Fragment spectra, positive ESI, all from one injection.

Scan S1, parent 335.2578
303.231 (100), 335.257 (65, C21H35O3+ (precursor)), 93.070 (57, C7H9+), 81.070 (55, C6H9+), 95.086 (43, C7H11+), 67.055 (42, C5H7+), 107.085 (34, C8H11+), 69.070 (31, C5H9+), 83.086 (30, C6H11+), 109.101 (30, C8H13+), 71.086 (29, C5H11+), 121.101 (28, C9H13+), 105.070 (27, C8H9+), 133.101 (27, C10H13+)
Assignment: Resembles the [M+H]+ spectrum of FA 18:4 (m/z 277.2162); the precursor differs by +C3H6O. Ion C21H35O3+, neutral C21H34O3. Treat the relationship as a lead only. Retention time: 415 s.

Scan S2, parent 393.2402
155.010 (100, C3H8O5P+), 57.070 (41, C4H9+), 98.984 (41, H4O4P+), 71.086 (34, C5H11+), 109.101 (25, C8H13+), 85.101 (24, C6H13+), 95.086 (20, C7H11+), 83.086 (11, C6H11+), 81.070 (11, C6H9+), 311.188 (9), 184.073 (6), 375.890 (6), 67.054 (6, C5H7+), 365.200 (6)
Assignment: Composition C19H38O6P+; not identified further. Class: Glycerophospholipids. Retention time: 462 s.
Candidates for C19H37O6P [M+H]+, with the chance of each: CPA(16:0/0:0), CCCCCCCCCCCCCCCC(=O)OCC1COP(=O)(O)O1: 0.30 | not listed: 0.70

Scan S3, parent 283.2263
125.096 (100, C8H13O+), 251.200 (75, C16H27O2+), 81.070 (56, C6H9+), 121.101 (55, C9H13+), 113.096 (54, C7H13O+), 109.101 (53, C8H13+), 97.101 (45, C7H13+), 95.086 (44, C7H11+), 85.101 (40, C6H13+), 93.070 (37, C7H9+), 107.086 (35, C8H11+), 67.054 (34, C5H7+), 155.107 (31, C9H15O2+), 55.018 (29, C3H3O+)
Assignment: Composition C17H31O3+; not identified further. Retention time: 430 s.

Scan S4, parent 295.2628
245.226 (100, C18H29+), 263.237 (99, C18H31O+), 95.085 (67, C7H11+), 83.086 (66, C6H11+), 81.070 (60, C6H9+), 97.101 (59, C7H13+), 69.070 (57, C5H9+), 135.117 (50, C10H15+), 109.101 (49, C8H13+), 231.900 (49), 163.148 (34, C12H19+), 147.117 (31, C11H15+), 149.133 (31, C11H17+), 123.117 (30, C9H15+)
Assignment: Composition C19H35O2+; not identified further. Retention time: 532 s.

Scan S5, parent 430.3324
120.081 (100, C8H10N+), 166.086 (72, C9H12NO2+), 184.074 (17), 311.294 (6, C20H39O2+)
Assignment: Composition C27H44NO3+; not identified further. Retention time: 498 s.

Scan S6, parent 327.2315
327.232 (100, C22H31O2+ (precursor)), 143.086 (21, C11H11+), 263.891 (11), 267.210 (10, C20H27+), 81.070 (10, C6H9+), 171.116 (10, C13H15+), 309.222 (10, C22H29O+), 185.094 (9), 95.086 (8, C7H11+), 235.896 (8), 159.117 (8, C12H15+), 109.101 (8, C8H13+), 185.132 (7, C14H17+), 213.164 (6, C16H21+)
Assignment: Composition C22H31O2+; not identified further. Retention time: 463 s.
Candidates for C22H30O2 [M+H]+, with the chance of each: CC(C)c1ccc2c(c1)CCC1C(C)(C=CC(=O)O)CCCC21C: 0.14 | CC(=O)OCC1(C)CCCC2(C)C3CCc4c(C)ccc(c43)CC12: 0.05 | not listed: 0.81

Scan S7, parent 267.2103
141.070 (100, C11H9+), 169.101 (97, C13H13+), 267.210 (84, C20H27+ (precursor)), 183.117 (43, C14H15+), 95.086 (36, C7H11+), 220.905 (35), 57.070 (30, C4H9+), 81.070 (24, C6H9+), 155.086 (23, C12H11+), 67.055 (23, C5H7+), 129.070 (21, C10H9+), 197.133 (18, C15H17+), 85.101 (16, C6H13+), 117.070 (16, C9H9+)
Assignment: Composition C20H27+; not identified further. Retention time: 428 s.

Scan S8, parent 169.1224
169.122 (100, C10H17O2+ (precursor)), 71.013 (67, C3H3O2+), 128.951 (34), 113.060 (33, C6H9O2+), 146.961 (22), 99.044 (19, C5H7O2+), 81.070 (18, C6H9+), 68.997 (16, C3HO2+), 57.070 (14, C4H9+), 67.055 (12, C5H7+), 55.055 (11, C4H7+), 127.075 (9, C7H11O2+), 71.049 (6, C4H7O+), 119.957 (6)
Assignment: Likely formula C10H16O2 ([M+H]+, ion C10H17O2+). Retention time: 483 s.

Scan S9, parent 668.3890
184.073 (100), 86.096 (34, C5H12N+), 485.325 (27), 146.982 (23, C2H5NaO4P+), 185.076 (6), 372.700 (6), 396.026 (5), 380.267 (5), 91.077 (4)
Assignment: Composition C33H60NNaO9P+; not identified further. Retention time: 418 s.

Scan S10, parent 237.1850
95.086 (100, C7H11+), 81.070 (84, C6H9+), 109.101 (41, C8H13+), 67.055 (38, C5H7+), 121.101 (35, C9H13+), 187.148 (33, C14H19+), 163.148 (22, C12H19+), 107.086 (21, C8H11+), 205.158 (19, C14H21O+), 93.070 (18, C7H9+), 131.085 (13), 145.101 (13), 237.185 (12, C15H25O2+ (precursor)), 83.086 (11, C6H11+)
Assignment: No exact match. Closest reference: FA 18:3 methyl ester ([M+H]+ 293.2475), shifted by -56.0626 (-C4H8). Likely C15H24O2, observed as [M+H]+. Probably C4H8 fewer (shorter chain); the site is not known. The formula is firmer than the structure. Retention time: 439 s.

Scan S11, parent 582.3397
441.321 (100, C25H45O6+), 142.026 (37, C2H9NO4P+), 341.305 (30, C21H41O3+), 71.086 (26, C5H11+), 175.060 (25, C7H11O5+), 184.073 (22, C5H15NO4P+), 57.070 (20, C4H9+), 85.101 (17, C6H13+), 101.023 (16, C4H5O3+), 285.962 (14), 95.086 (12, C7H11+), 81.070 (7, C6H9+), 109.101 (6, C8H13+), 83.085 (5, C6H11+)
Assignment: Composition C27H53NO10P+; not identified further. Class: Glycerophospholipids. Retention time: 418 s.

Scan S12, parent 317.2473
317.247 (100, C21H33O2+ (precursor)), 285.221 (42, C20H29O+), 91.054 (35, C7H7+), 131.085 (26, C10H11+), 169.101 (25, C13H13+), 105.070 (25, C8H9+), 243.211 (25, C18H27+), 267.210 (24, C20H27+), 145.101 (24, C11H13+), 119.086 (23, C9H11+), 183.117 (22), 117.070 (20, C9H9+), 201.127 (18, C14H17O+), 81.070 (18, C6H9+)
Assignment: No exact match. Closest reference: FA 20:4;O ([M+H-H2O]+ 303.2319), shifted by +14.0157 (+CH2). That gives C21H33O2+. Reads as one more CH2 (methylated form or homolog). The scaffold is a hypothesis. Retention time: 428 s.

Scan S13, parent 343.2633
343.263 (100, C23H35O2+ (precursor)), 121.101 (23, C9H13+), 135.117 (18, C10H15+), 93.070 (17, C7H9+), 95.086 (17, C7H11+), 159.117 (17, C12H15+), 161.132 (17, C12H17+), 173.133 (16, C13H17+), 107.085 (16, C8H11+), 81.070 (16, C6H9+), 311.237 (16, C22H31O+), 119.085 (16, C9H11+), 131.085 (15, C10H11+), 109.101 (15, C8H13+)
Assignment: Composition C23H35O2+; not identified further. Retention time: 517 s.

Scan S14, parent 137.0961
137.096 (100, C9H13O+ (precursor)), 81.070 (50, C6H9+), 95.086 (39, C7H11+), 67.055 (32, C5H7+), 112.967 (17), 55.946 (12), 95.049 (8, C6H7O+), 79.054 (7, C6H7+), 81.034 (7, C5H5O+), 132.959 (6), 109.101 (6, C8H13+), 96.938 (5), 93.070 (4, C7H9+), 71.941 (3)
Assignment: Composition C9H13O+; not identified further. Retention time: 449 s.
Candidates for C9H12O [M+H]+, with the chance of each: 4-Ethyl-2-methylphenol, CCc1ccc(O)c(C)c1: 0.05 | 2-Ethyl-6-methylphenol, CCc1cccc(C)c1O: 0.04 | Cc1ccc(C(C)O)cc1: 0.04 | 2-Ethyl-4-methylphenol, CCc1cc(C)ccc1O: 0.03 | not listed: 0.84

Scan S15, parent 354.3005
354.300 (100, C21H40NO3+ (precursor)), 312.289 (49, C19H38NO2+), 60.045 (37, C2H6NO+), 280.263 (18, C18H34NO+), 142.159 (14, C9H20N+), 97.101 (13, C7H13+), 95.086 (12, C7H11+), 83.086 (12, C6H11+), 69.070 (11, C5H9+), 81.070 (11, C6H9+), 263.237 (11, C18H31O+), 109.101 (10, C8H13+), 313.292 (9), 245.227 (8, C18H29+)
Assignment: Composition C21H40NO3+; not identified further. Class: Fatty Acyls. Retention time: 497 s.

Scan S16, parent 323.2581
81.070 (100, C6H9+), 291.196 (99), 93.070 (91, C7H9+), 69.070 (45, C5H9+), 95.085 (44, C7H11+), 107.086 (42, C8H11+), 97.065 (35, C6H9O+), 67.055 (29, C5H7+), 161.132 (25, C12H17+), 135.117 (24, C10H15+), 121.065 (24, C8H9O+), 85.065 (23, C5H9O+), 123.080 (21, C8H11O+), 311.977 (20)
Assignment: Composition C20H35O3+; not identified further. Retention time: 448 s.

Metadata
Sample origin: Mus musculus
Instrument: Q Exactive
Study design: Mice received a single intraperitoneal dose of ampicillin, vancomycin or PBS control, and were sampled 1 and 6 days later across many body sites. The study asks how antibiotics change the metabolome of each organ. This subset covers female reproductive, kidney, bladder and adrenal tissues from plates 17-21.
Sample metadata: material: kidney; sex: female; method: C18 reverse phase, positive ESI, Q Exactive; extract: methanol-water (1:1)
Data set: ABX 3D Mouse Plates 17-21
Tags: Antibiotics, mouse models
